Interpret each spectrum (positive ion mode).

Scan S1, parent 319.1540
319.1547   999 "precursor"; 301.1805   175; 301.1439   520 "C18H21O4+ loss of H2O"; 301.1090   156; 283.1694   139; 283.1332   257 "C18H19O3+ loss of 2 H2O"; 273.1489   471 "C17H21O3+ loss of CH2O2"; 259.1311   228; 255.1376   349 "C17H19O2+ loss of CH2O2 + H2O"; 245.1528   140; 241.1223   228 "C16H17O2+ loss of C2H6O3"; 231.1372   177; 227.1429   270 "C16H19O+ loss of C2H4O4"; 227.1068   176 "C15H15O2+ loss of C3H8O3"; 213.1274   263 "C15H17O+"; 209.1326   140 "C16H17+"; 199.1482   135 "C15H19+"; 199.1120   180 "C14H15O+"; 189.0910   150 "C12H13O2+"; 187.1114   162 "C13H15O+"; 185.1327   227 "C14H17+"; 185.0960   184 "C13H13O+"; 183.1168   149 "C14H15+"; 173.0961   185 "C12H13O+"; 171.1169   234 "C13H15+"; 169.1007   149 "C13H13+"; 159.1170   200 "C12H15+"; 157.1010   226 "C12H13+"; 151.0753   154 "C9H11O2+"; 145.1015   198; 143.0855   163 "C11H11+"; 133.1014   135; 131.0859   137 "C10H11+"; 119.0857   149 "C9H11+"; 109.0651   142 "C7H9O+"; 107.0859   139 "C8H11+"
Identity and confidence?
The ion is C18H23O5+. May be an in-source fragment. Elutes at 6.1 min.

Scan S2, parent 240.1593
240.1588   999 "precursor"; 223.1328   120 "C13H19O3+ loss of NH3"; 222.1484   181 "C13H20NO2+ loss of H2O"; 222.1204   58; 212.1645   61 "C12H22NO2+ loss of CO"; 205.1223   61 "C13H17O2+ loss of H2O + NH3"; 204.1381   28 "C13H18NO+ loss of 2 H2O"; 196.1696   80 "C12H22NO+ loss of CO2"; 194.1539   146 "C12H20NO+ loss of CH2O2"; 180.1111   32; 178.1588   22 "C12H20N+ loss of CH2O3"; 177.1274   41 "C12H17O+ loss of CH5NO2"; 176.1432   40 "C12H18N+ loss of CH2O2 + H2O"; 159.1171   21 "C12H15+ loss of CH7NO3"; 149.1325   80 "C11H17+ loss of C2H5NO3"; 139.0755   33 "C8H11O2+"; 138.0996   41; 137.1325   61 "C10H17+"; 135.1169   44 "C10H15+"; 126.0994   31; 125.0964   22 "C8H13O+"; 124.1122   51 "C8H14N+"; 123.1170   25 "C9H15+"; 123.0806   28 "C8H11O+"; 121.1014   48 "C9H13+"; 121.0650   24 "C8H9O+"; 111.0807   30 "C7H11O+"; 109.1016   70 "C8H13+"; 107.0858   54 "C8H11+"; 100.0760   22 "C5H10NO+"; 98.0968   35 "C6H12N+"; 97.0652   25 "C6H9O+"; 95.0860   126 "C7H11+"; 93.0704   46 "C7H9+"; 85.0290   31 "C4H5O2+"; 81.0705   145 "C6H9+"
What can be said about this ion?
The ion is C13H22NO3+. Elutes at 6.2 min.

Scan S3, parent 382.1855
382.1911   162 "precursor"; 365.1976   187; 365.1600   819 "C19H25O7+ loss of NH3"; 347.1870   281; 347.1494   999 "C19H23O6+ loss of H2O + NH3"; 329.1758   293; 329.1388   448 "C19H21O5+ loss of 2 H2O + NH3"; 319.1547   544 "C18H23O5+ loss of CH5NO2"; 311.1651   109; 311.1285   121 "C19H19O4+ loss of H9NO3"; 305.1389   195 "C17H21O5+ loss of C2H7NO2"; 303.1595   107 "C18H23O4+ loss of CH5NO3"; 301.1802   180; 301.1440   555 "C18H21O4+ loss of CH7NO3"; 287.1284   191 "C17H19O4+ loss of C2H9NO3"; 283.1694   152; 283.1335   260 "C18H19O3+ loss of CH9NO4"; 273.1491   239 "C17H21O3+"; 269.1179   116 "C17H17O3+"; 259.1328   187 "C16H19O3+"; 257.1535   206 "C17H21O2+"; 255.1379   241 "C17H19O2+"; 245.1538   114 "C16H21O2+"; 241.1223   170 "C16H17O2+"; 231.1378   124 "C15H19O2+"; 229.1223   109 "C15H17O2+"; 227.1436   120 "C16H19O+"; 227.1079   113; 217.1221   113 "C14H17O2+"; 215.1283   365 "C11H19O4+"; 213.1276   127 "C15H17O+"; 211.1481   118 "C16H19+"; 171.1168   149 "C13H15+"; 159.1170   120 "C12H15+"; 157.1016   118 "C12H13+"; 145.1011   116
Identity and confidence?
Likely formula C19H24O7 ([M+NH4]+, ion C19H28NO7+). Elutes at 6.2 min.

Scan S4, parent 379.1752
379.1752   999 "precursor"; 362.1644   305; 361.1652   820 "C20H25O6+ loss of H2O"; 343.1543   549 "C20H23O5+ loss of 2 H2O"; 333.1707   432 "C19H25O5+ loss of CH2O2"; 325.1437   301 "C20H21O4+ loss of 3 H2O"; 319.1545   239 "C18H23O5+ loss of C2H4O2"; 315.1592   756 "C19H23O4+ loss of CH2O2 + H2O"; 301.1438   414 "C18H21O4+ loss of C2H6O3"; 297.1486   496 "C19H21O3+ loss of CH6O4"; 287.1280   244 "C17H19O4+ loss of C3H8O3"; 283.1331   254 "C18H19O3+ loss of C2H8O4"; 273.1488   302 "C17H21O3+"; 269.1538   426 "C18H21O2+"; 255.1377   381 "C17H19O2+"; 241.1222   314 "C16H17O2+"; 229.1221   277 "C15H17O2+"; 227.1424   268; 213.1274   320 "C15H17O+"; 189.0914   241 "C12H13O2+"; 187.1113   282 "C13H15O+"; 185.1326   259 "C14H17+"; 185.0961   250 "C13H13O+"; 173.0960   340 "C12H13O+"; 171.1169   302 "C13H15+"; 159.1169   243 "C12H15+"; 157.1012   354 "C12H13+"; 145.1012   297; 133.1013   296; 123.0807   252 "C8H11O+"; 119.0854   284 "C9H11+"; 109.0651   251 "C7H9O+"; 107.0860   297 "C8H11+"; 95.0861   363 "C7H11+"; 93.0704   304 "C7H9+"; 81.0705   700 "C6H9+"
Best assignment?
The ion is C20H27O7+. Elutes at 6.2 min.

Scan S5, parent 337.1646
337.1665   834 "precursor"; 319.1548   999 "C18H23O5+ loss of H2O"; 301.1438   564 "C18H21O4+ loss of 2 H2O"; 291.1597   544 "C17H23O4+ loss of CH2O2"; 291.1233   243 "C16H19O5+ loss of C2H6O"; 283.1333   246 "C18H19O3+ loss of 3 H2O"; 277.1440   275 "C16H21O4+ loss of C2H4O2"; 273.1490   912 "C17H21O3+ loss of CH2O2 + H2O"; 259.1336   408 "C16H19O3+ loss of C2H6O3"; 255.1380   511 "C17H19O2+ loss of CH6O4"; 245.1539   453 "C16H21O2+ loss of C2H4O4"; 245.1174   250 "C15H17O3+ loss of C3H8O3"; 231.1381   528 "C15H19O2+"; 231.1022   260 "C14H15O3+"; 227.1431   368 "C16H19O+"; 217.1223   320 "C14H17O2+"; 213.1274   404 "C15H17O+"; 203.1070   296 "C13H15O2+"; 199.1119   244 "C14H15O+"; 191.1068   279 "C12H15O2+"; 189.0913   253 "C12H13O2+"; 187.1120   262 "C13H15O+"; 185.1325   390 "C14H17+"; 175.1117   339 "C12H15O+"; 173.0961   294 "C12H13O+"; 171.1170   415 "C13H15+"; 161.0963   275 "C11H13O+"; 159.1169   320 "C12H15+"; 157.1012   351 "C12H13+"; 145.1013   362; 137.0598   325 "C8H9O2+"; 133.1014   280; 119.0858   273 "C9H11+"; 109.0652   274 "C7H9O+"; 107.0861   243 "C8H11+"; 105.0701   276 "C8H9+"
Best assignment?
The ion is C18H25O6+. Elutes at 6.0 min.

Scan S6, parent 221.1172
221.1163   796 "precursor"; 203.1061   314; 203.0700   109; 193.1224   113 "C12H17O2+ loss of CO"; 179.1067   230 "C11H15O2+ loss of C2H2O"; 175.1117   319 "C12H15O+ loss of CH2O2"; 175.0754   120 "C11H11O2+ loss of C2H6O"; 165.0544   58 "C9H9O3+ loss of C4H8"; 163.0753   400 "C10H11O2+ loss of C3H6O"; 161.0962   370 "C11H13O+ loss of C2H4O2"; 161.0598   89 "C10H9O2+ loss of C3H8O"; 157.1015   92 "C12H13+ loss of CH2O2 + H2O"; 151.1118   57 "C10H15O+ loss of C3H2O2"; 147.1169   102 "C11H15+ loss of C2H2O3"; 147.0807   105 "C10H11O+ loss of C3H6O2"; 137.0962   999 "C9H13O+ loss of C4H4O2"; 137.0601   122 "C8H9O2+ loss of C5H8O"; 135.0806   113 "C9H11O+ loss of C4H6O2"; 133.1013   223; 133.0650   56 "C9H9O+ loss of C4H8O2"; 131.0857   61 "C10H11+ loss of C3H6O3"; 123.0806   63 "C8H11O+ loss of C5H6O2"; 121.0650   224 "C8H9O+"; 119.0858   132 "C9H11+"; 109.1016   57 "C8H13+"; 109.0651   56 "C7H9O+"; 109.0288   74 "C6H5O2+"; 107.0860   89 "C8H11+"; 105.0703   102 "C8H9+"; 97.1017   58 "C7H13+"; 95.0860   285 "C7H11+"; 93.0704   103 "C7H9+"; 91.0547   60 "C7H7+"; 85.0290   193 "C4H5O2+"; 81.0705   61 "C6H9+"; 81.0341   72 "C5H5O+"
Annotation?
The ion is C13H17O3+. Elutes at 6.1 min.

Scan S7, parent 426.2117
409.1923   505; 409.1467   270; 408.2094   438; 391.1758   999 "C21H27O7+ loss of H2O + NH3"; 391.1362   350; 373.1650   720 "C21H25O6+ loss of 2 H2O + NH3"; 373.1261   154; 363.1809   436 "C20H27O6+ loss of CH5NO2"; 363.1430   268; 355.1542   256 "C21H23O5+ loss of H9NO3"; 349.1653   193 "C19H25O6+ loss of C2H7NO2"; 345.1701   661 "C20H25O5+ loss of CH7NO3"; 345.1328   224; 331.1543   281 "C19H23O5+ loss of C2H9NO3"; 327.1596   467 "C20H23O4+ loss of CH9NO4"; 317.1749   251 "C19H25O4+"; 317.1384   193 "C18H21O5+"; 313.1436   218 "C19H21O4+"; 303.1595   187 "C18H23O4+"; 299.1646   281 "C19H23O3+"; 299.1276   143 "C18H19O4+"; 285.1488   264 "C18H21O3+"; 281.1536   156 "C19H21O2+"; 274.1798   360 "C17H24NO2+"; 271.1331   151; 267.1384   176 "C18H19O2+"; 257.1533   181 "C17H21O2+"; 243.1379   184 "C16H19O2+"; 229.1225   162 "C15H17O2+"; 173.0961   147 "C12H13O+"; 149.0961   154 "C10H13O+"; 133.1013   149; 119.0858   163 "C9H11+"; 109.0652   154 "C7H9O+"; 107.0857   178 "C8H11+"; 93.0705   188 "C7H9+"
What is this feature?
The ion is C21H32NO8+. Elutes at 6.2 min.

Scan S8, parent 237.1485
237.1485   999 "precursor"; 219.1379   88 "C14H19O2+ loss of H2O"; 201.1273   23 "C14H17O+ loss of 2 H2O"; 191.1431   19 "C13H19O+ loss of CH2O2"; 181.0859   161 "C10H13O3+ loss of C4H8"; 177.1274   92 "C12H17O+ loss of C2H4O2"; 173.1325   29 "C13H17+ loss of CH2O2 + H2O"; 163.0753   99 "C10H11O2+ loss of C4H10O"; 161.0961   26 "C11H13O+ loss of C3H8O2"; 159.1168   287 "C12H15+ loss of C2H6O3"; 153.0909   16 "C9H13O2+ loss of C5H8O"; 151.0754   24 "C9H11O2+ loss of C5H10O"; 149.1325   20 "C11H17+ loss of C3H4O3"; 149.0962   15 "C10H13O+ loss of C4H8O2"; 144.0933   25; 139.0754   34 "C8H11O2+ loss of C6H10O"; 137.0598   59 "C8H9O2+"; 135.1168   21 "C10H15+"; 135.0805   60 "C9H11O+"; 133.1013   26; 131.0856   44 "C10H11+"; 121.1014   22 "C9H13+"; 121.0650   58 "C8H9O+"; 119.0858   28 "C9H11+"; 117.0701   21 "C9H9+"; 111.0808   12 "C7H11O+"; 109.0652   49 "C7H9O+"; 107.0859   28 "C8H11+"; 105.0702   19 "C8H9+"; 99.0445   36 "C5H7O2+"; 95.0496   20 "C6H7O+"; 93.0704   37 "C7H9+"; 91.0546   13 "C7H7+"; 85.0289   19 "C4H5O2+"; 83.0497   19 "C5H7O+"; 81.0704   18 "C6H9+"
Annotation?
Likely formula C14H20O3 ([M+H]+, ion C14H21O3+). Elutes at 6.1 min.

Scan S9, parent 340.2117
323.1489   445; 322.2015   999 "C18H28NO4+ loss of H2O"; 305.1747   159 "C18H25O4+ loss of H2O + NH3"; 305.1382   489; 304.1908   505 "C18H26NO3+ loss of 2 H2O"; 287.1642   126 "C18H23O3+ loss of 2 H2O + NH3"; 287.1278   151; 286.1800   210 "C18H24NO2+ loss of 3 H2O"; 277.1436   246 "C16H21O4+ loss of C2H9NO"; 259.1330   199 "C16H19O3+ loss of C2H11NO2"; 231.1379   133 "C15H19O2+"; 217.1225   137; 199.1117   140; 173.1325   123 "C13H17+"; 171.1169   185 "C13H15+"; 159.1168   175 "C12H15+"; 157.1012   181 "C12H13+"; 147.0804   154 "C10H11O+"; 145.1012   227; 143.0856   191 "C11H11+"; 133.1013   187; 133.0649   132 "C9H9O+"; 131.0857   282 "C10H11+"; 129.0911   148 "C7H13O2+"; 129.0701   158 "C10H9+"; 119.0858   249 "C9H11+"; 117.0702   200 "C9H9+"; 107.0859   138 "C8H11+"; 107.0495   171 "C7H7O+"; 105.0703   252 "C8H9+"; 95.0860   129 "C7H11+"; 95.0496   130 "C6H7O+"; 93.0704   250 "C7H9+"; 91.0548   352 "C7H7+"; 81.0705   210 "C6H9+"; 79.0549   241 "C6H7+"
Best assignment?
The ion is C18H30NO5+. Elutes at 6.2 min.

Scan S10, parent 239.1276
239.1272   589 "precursor"; 221.1171   839 "C13H17O3+ loss of H2O"; 203.1067   303 "C13H15O2+ loss of 2 H2O"; 197.1172   269 "C11H17O3+ loss of C2H2O"; 193.1224   307 "C12H17O2+ loss of CH2O2"; 181.0860   182 "C10H13O3+ loss of C3H6O"; 179.1067   658 "C11H15O2+ loss of C2H4O2"; 175.1118   137 "C12H15O+ loss of CH2O2 + H2O"; 163.0753   359 "C10H11O2+ loss of C3H8O2"; 161.0961   450 "C11H13O+ loss of C2H6O3"; 155.1067   199 "C9H15O2+ loss of C4H4O2"; 153.0911   245 "C9H13O2+ loss of C4H6O2"; 151.1118   162 "C10H15O+ loss of C3H4O3"; 147.1169   87 "C11H15+ loss of C2H4O4"; 143.1543   107; 139.0754   354 "C8H11O2+"; 137.0962   927 "C9H13O+"; 135.0806   164 "C9H11O+"; 133.1013   168; 125.0963   999 "C8H13O+"; 123.0808   75 "C8H11O+"; 121.0650   320 "C8H9O+"; 119.0858   140 "C9H11+"; 113.0964   157 "C7H13O+"; 111.0808   190 "C7H11O+"; 111.0444   122 "C6H7O2+"; 109.1016   263 "C8H13+"; 109.0652   166 "C7H9O+"; 107.0859   562 "C8H11+"; 105.0703   81 "C8H9+"; 97.0653   366 "C6H9O+"; 95.0860   518 "C7H11+"; 93.0704   179 "C7H9+"; 85.0290   890 "C4H5O2+"; 83.0498   157 "C5H7O+"; 81.0705   90 "C6H9+"
Annotation?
Likely formula C13H18O4 ([M+H]+, ion C13H19O4+). Elutes at 6.2 min.

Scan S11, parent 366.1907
366.1939   293 "precursor"; 349.1659   999 "C19H25O6+ loss of NH3"; 349.1275   198; 348.1856   140; 348.1465   87; 343.1130   85; 331.1552   872 "C19H23O5+ loss of H2O + NH3"; 331.1178   170; 313.1442   283 "C19H21O4+ loss of 2 H2O + NH3"; 303.1602   495 "C18H23O4+ loss of CH5NO2"; 303.1237   136 "C17H19O5+ loss of C2H9NO"; 289.1444   143 "C17H21O4+ loss of C2H7NO2"; 285.1494   433 "C18H21O3+ loss of CH7NO3"; 285.1136   106 "C17H17O4+ loss of C2H11NO2"; 271.1339   134 "C17H19O3+ loss of C2H9NO3"; 267.1389   155 "C18H19O2+ loss of CH9NO4"; 257.1537   227 "C17H21O2+"; 257.1188   85 "C16H17O3+"; 243.1379   178 "C16H19O2+"; 241.1585   94 "C17H21O+"; 239.1432   121 "C17H19O+"; 229.1226   111 "C15H17O2+"; 225.1279   96 "C16H17O+"; 213.1279   83 "C15H17O+"; 207.1021   128 "C12H15O3+"; 203.1069   109 "C13H15O2+"; 197.1326   86 "C15H17+"; 187.1118   83 "C13H15O+"; 173.0957   101 "C12H13O+"; 171.1169   124 "C13H15+"; 161.0964   83 "C11H13O+"; 159.1167   94 "C12H15+"; 157.1013   102 "C12H13+"; 145.1011   97; 133.1013   85; 107.0859   85 "C8H11+"
Identity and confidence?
Likely formula C19H24O6 ([M+NH4]+, ion C19H28NO6+). Elutes at 6.2 min.

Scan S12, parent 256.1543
239.1278   999 "C13H19O4+ loss of NH3"; 221.1172   506 "C13H17O3+ loss of H2O + NH3"; 211.1329   26; 203.1067   135 "C13H15O2+ loss of 2 H2O + NH3"; 197.1173   201 "C11H17O3+ loss of C2H5NO"; 193.1224   70 "C12H17O2+ loss of CH5NO2"; 181.0860   93 "C10H13O3+ loss of C3H9NO"; 179.1067   296 "C11H15O2+ loss of C2H7NO2"; 175.1119   37; 163.0753   159 "C10H11O2+ loss of C3H11NO2"; 161.0961   147 "C11H13O+ loss of C2H9NO3"; 155.1067   125 "C9H15O2+"; 153.0911   123 "C9H13O2+"; 151.1118   54 "C10H15O+"; 139.0754   155 "C8H11O2+"; 137.0962   431 "C9H13O+"; 135.0805   40; 133.1012   36; 125.0963   444 "C8H13O+"; 121.0650   93 "C8H9O+"; 119.0859   22; 113.0965   61 "C7H13O+"; 111.0808   35; 111.0445   45 "C6H7O2+"; 109.1015   44 "C8H13+"; 109.0652   63 "C7H9O+"; 107.0859   173 "C8H11+"; 97.0653   145 "C6H9O+"; 95.0860   181 "C7H11+"; 93.0704   48 "C7H9+"; 85.0290   273 "C4H5O2+"; 83.0497   39
Which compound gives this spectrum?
The ion is C13H22NO4+. Elutes at 6.1 min.

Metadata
Source given for the study: environmental samples
MS platform: Q Exactive
Preparation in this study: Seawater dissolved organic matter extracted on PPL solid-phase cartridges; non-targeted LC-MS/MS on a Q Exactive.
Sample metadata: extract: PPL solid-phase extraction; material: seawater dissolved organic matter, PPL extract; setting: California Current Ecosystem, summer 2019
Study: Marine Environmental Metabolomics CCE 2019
